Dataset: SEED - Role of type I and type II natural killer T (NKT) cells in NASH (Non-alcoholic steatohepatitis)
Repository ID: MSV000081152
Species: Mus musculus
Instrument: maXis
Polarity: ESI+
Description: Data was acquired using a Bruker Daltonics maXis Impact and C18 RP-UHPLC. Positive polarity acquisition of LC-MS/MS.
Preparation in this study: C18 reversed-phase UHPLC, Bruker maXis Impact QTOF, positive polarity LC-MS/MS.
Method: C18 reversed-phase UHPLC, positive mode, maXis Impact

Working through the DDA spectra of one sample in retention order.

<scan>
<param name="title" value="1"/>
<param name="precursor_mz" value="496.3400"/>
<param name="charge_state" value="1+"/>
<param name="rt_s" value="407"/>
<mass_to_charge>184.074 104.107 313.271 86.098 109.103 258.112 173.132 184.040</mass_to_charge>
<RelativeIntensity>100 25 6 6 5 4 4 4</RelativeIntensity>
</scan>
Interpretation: LPC 16:0, C24H50NO7P, [M+H]+; lysophosphatidylcholine by its class-specific fragments.
Assigned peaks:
104.107 = C5H14NO+
173.132 = C13H17+
184.074 = C5H15NO4P+

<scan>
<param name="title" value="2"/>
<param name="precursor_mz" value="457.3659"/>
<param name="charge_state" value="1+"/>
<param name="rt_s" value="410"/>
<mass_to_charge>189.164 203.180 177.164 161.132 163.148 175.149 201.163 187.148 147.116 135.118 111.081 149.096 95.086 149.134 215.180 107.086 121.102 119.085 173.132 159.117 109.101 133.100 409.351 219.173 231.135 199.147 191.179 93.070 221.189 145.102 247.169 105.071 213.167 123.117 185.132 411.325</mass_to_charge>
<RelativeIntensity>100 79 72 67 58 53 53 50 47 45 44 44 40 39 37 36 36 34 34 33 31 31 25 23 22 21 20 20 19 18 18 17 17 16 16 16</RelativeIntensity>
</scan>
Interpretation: C30H49O3+; most likely C30H48O3 as [M+H]+. No structure assigned. Estimated probability 0.74.
Assigned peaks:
93.070 = C7H9+
95.086 = C7H11+
105.071 = C8H9+
107.086 = C8H11+
109.101 = C8H13+
111.081 = C7H11O+
119.085 = C9H11+
121.102 = C9H13+
123.117 = C9H15+
133.100 = C10H13+
135.118 = C10H15+
145.102 = C11H13+
147.116 = C11H15+
149.096 = C10H13O+
159.117 = C12H15+
161.132 = C12H17+
163.148 = C12H19+
173.132 = C13H17+
175.149 = C13H19+
177.164 = C13H21+
185.132 = C14H17+
187.148 = C14H19+
189.164 = C14H21+
191.179 = C14H23+
203.180 = C15H23+
215.180 = C16H23+
221.189 = C15H25O+
247.169 = C16H23O2+
411.325 = C28H43O2+ (loss of C2H6O)

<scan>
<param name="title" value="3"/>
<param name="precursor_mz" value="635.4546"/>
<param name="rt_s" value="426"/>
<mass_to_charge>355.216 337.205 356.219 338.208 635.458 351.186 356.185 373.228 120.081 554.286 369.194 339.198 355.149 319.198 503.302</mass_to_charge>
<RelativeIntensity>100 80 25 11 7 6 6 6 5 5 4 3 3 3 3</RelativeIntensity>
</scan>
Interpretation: Not annotated.

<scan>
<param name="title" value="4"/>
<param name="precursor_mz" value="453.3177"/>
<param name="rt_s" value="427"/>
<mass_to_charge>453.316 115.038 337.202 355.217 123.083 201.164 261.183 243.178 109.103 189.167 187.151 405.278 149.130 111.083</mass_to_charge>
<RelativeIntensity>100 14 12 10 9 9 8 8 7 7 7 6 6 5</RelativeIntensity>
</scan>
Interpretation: Not annotated.

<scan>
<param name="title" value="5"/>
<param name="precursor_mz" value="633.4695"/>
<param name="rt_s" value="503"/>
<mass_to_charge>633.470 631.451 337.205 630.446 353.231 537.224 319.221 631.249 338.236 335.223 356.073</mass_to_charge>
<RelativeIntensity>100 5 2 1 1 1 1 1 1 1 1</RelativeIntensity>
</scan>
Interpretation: Unknown.
